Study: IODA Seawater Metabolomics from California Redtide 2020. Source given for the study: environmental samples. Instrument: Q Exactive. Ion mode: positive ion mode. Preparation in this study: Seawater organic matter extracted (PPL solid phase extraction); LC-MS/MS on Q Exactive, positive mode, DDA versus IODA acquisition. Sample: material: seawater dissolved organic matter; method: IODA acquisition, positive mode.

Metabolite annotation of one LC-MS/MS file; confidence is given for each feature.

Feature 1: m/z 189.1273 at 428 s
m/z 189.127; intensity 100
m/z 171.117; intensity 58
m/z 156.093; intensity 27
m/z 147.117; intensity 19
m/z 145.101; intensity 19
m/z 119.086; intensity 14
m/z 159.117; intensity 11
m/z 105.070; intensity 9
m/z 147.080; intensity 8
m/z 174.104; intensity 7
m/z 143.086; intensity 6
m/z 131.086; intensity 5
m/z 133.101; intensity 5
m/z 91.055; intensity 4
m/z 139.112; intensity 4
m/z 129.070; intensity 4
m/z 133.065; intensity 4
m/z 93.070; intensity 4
Assigned ions: 171.117 C13H15+, 147.117 C11H15+. The ion is C13H17O+.

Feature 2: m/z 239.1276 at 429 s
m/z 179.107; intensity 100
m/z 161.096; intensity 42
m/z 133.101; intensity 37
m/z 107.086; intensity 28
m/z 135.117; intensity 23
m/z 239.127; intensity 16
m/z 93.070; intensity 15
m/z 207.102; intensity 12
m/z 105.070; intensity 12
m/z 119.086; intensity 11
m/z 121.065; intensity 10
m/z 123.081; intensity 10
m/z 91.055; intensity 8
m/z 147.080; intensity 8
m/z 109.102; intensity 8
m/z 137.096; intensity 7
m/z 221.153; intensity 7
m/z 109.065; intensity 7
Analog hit: Loliolide | CC1(C)CC(O)CC2(C)OC(=O)C=C12 | [M+H]+ | delta +42.0106 | +C2H2O. That gives C13H18O4 ([M+H]+). Suggests an acetyl group added. Treat the relationship as a lead only.

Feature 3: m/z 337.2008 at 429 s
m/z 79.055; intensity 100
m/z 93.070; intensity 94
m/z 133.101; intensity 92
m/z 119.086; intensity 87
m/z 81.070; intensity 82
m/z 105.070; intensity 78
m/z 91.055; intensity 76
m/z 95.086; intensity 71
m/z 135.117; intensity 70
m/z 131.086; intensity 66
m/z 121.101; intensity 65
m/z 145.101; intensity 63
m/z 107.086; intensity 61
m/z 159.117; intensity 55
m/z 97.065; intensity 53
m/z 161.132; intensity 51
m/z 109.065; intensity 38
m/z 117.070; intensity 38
Main product ions: 133.101 C10H13+, 119.086 C9H11+, 93.070 C7H9+, 79.055 C6H7+. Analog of 3-HYDROXY-4-(SUCCIN-2-YL)-CARYOLANE delta-LACTONE (CC12CCC3C(CC3(C)C)C3(C1)OC(=O)CC(C(=O)O)C3CC2); mass difference +15.9949, +O. Formula C19H28O5, [M+H]+. Probably an extra oxygen (hydroxylated or oxidized form); the site is not known. Treat the relationship as a lead only.

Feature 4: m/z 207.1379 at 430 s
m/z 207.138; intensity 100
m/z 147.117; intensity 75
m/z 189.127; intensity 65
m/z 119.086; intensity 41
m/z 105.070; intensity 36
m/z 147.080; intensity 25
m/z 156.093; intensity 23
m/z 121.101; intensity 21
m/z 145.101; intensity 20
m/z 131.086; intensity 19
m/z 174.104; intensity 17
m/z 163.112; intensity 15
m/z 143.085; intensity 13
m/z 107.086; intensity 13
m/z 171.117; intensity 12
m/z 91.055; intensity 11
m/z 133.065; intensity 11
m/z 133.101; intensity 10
The ion is C13H19O2+. Possibly formed in the source.

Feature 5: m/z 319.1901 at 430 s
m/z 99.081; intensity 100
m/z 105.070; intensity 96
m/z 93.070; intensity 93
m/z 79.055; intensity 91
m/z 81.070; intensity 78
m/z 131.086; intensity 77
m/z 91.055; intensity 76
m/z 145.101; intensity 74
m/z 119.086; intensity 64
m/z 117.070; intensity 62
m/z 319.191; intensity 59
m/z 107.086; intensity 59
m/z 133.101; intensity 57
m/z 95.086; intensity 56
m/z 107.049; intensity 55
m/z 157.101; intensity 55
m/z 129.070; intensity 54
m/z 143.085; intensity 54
The ion is C19H27O4+.

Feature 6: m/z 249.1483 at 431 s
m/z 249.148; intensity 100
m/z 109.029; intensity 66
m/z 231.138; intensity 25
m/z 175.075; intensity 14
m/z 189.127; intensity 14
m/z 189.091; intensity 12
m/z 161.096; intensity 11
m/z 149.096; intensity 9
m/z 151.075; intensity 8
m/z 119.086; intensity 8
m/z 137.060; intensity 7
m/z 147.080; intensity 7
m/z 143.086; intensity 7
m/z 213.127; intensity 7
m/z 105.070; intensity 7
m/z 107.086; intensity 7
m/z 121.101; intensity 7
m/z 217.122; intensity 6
Main product ions: 231.138 C15H19O2+, 189.127 C13H17O+, 175.075 C11H11O2+, 109.029 C6H5O2+. Likely formula C15H20O3 ([M+H]+, ion C15H21O3+).

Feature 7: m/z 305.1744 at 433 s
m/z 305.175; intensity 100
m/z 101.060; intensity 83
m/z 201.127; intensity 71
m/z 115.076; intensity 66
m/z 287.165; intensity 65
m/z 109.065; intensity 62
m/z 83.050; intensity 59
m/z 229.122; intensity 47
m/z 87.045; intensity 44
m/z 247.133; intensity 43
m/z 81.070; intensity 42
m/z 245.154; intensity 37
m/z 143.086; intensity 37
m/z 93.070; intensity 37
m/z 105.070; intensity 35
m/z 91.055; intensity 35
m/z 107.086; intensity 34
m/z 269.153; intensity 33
Fragments: 287.165 C18H23O3+, 201.127 C14H17O+, 115.076 C6H11O2+, 101.060 C5H9O2+. The ion is C18H25O4+.

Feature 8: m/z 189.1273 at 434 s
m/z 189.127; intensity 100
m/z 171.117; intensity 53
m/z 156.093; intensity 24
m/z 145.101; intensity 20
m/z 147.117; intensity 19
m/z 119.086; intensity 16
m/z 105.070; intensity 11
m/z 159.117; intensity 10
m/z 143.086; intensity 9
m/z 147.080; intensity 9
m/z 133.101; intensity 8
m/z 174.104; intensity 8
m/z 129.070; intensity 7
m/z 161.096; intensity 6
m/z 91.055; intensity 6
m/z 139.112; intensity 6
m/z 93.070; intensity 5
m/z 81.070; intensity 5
Peaks explained: 171.117 C13H15+, 147.117 C11H15+, 145.101 C11H13+, 119.086 C9H11+. The ion is C13H17O+.

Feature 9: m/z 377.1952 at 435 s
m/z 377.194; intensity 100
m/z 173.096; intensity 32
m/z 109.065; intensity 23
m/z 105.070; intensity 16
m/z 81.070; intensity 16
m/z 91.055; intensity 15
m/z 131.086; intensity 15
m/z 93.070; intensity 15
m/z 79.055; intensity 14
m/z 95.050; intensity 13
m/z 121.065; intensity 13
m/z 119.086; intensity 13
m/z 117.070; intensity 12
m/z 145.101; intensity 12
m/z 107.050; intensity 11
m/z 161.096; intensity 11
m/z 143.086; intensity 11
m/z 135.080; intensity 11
Fragments: 173.096 C12H13O+, 109.065 C7H9O+, 105.070 C8H9+, 81.070 C6H9+. Likely formula C21H28O6 ([M+H]+, ion C21H29O6+).

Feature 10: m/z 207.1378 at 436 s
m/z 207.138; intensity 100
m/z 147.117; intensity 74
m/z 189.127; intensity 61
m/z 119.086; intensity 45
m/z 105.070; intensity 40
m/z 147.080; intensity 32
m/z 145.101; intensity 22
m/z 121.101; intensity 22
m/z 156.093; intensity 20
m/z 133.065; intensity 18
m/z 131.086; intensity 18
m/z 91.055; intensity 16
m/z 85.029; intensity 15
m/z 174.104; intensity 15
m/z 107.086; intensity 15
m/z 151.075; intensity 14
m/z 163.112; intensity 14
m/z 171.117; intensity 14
Peaks explained: 189.127 C13H17O+, 147.117 C11H15+. Likely formula C13H18O2 ([M+H]+, ion C13H19O2+).

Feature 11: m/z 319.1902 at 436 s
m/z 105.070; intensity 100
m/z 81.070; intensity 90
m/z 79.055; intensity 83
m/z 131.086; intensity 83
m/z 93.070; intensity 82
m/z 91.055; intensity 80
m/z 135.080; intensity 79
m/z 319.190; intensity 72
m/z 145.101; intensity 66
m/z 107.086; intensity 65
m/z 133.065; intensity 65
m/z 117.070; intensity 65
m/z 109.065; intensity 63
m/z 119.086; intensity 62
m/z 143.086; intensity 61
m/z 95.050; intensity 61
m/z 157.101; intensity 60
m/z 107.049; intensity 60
Fragments: 131.086 C10H11+, 105.070 C8H9+, 93.070 C7H9+, 91.055 C7H7+, 81.070 C6H9+, 79.055 C6H7+. The ion is C19H27O4+.

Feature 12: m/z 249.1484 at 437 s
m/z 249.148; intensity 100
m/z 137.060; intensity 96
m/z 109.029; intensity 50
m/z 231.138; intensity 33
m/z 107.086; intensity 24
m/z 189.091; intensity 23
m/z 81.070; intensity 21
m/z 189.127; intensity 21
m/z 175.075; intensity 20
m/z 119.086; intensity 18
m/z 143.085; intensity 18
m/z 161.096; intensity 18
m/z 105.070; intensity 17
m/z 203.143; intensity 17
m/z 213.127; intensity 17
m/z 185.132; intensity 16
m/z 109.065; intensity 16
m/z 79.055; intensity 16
Main product ions: 231.138 C15H19O2+, 137.060 C8H9O2+, 109.029 C6H5O2+, 107.086 C8H11+. Likely formula C15H20O3 ([M+H]+, ion C15H21O3+).
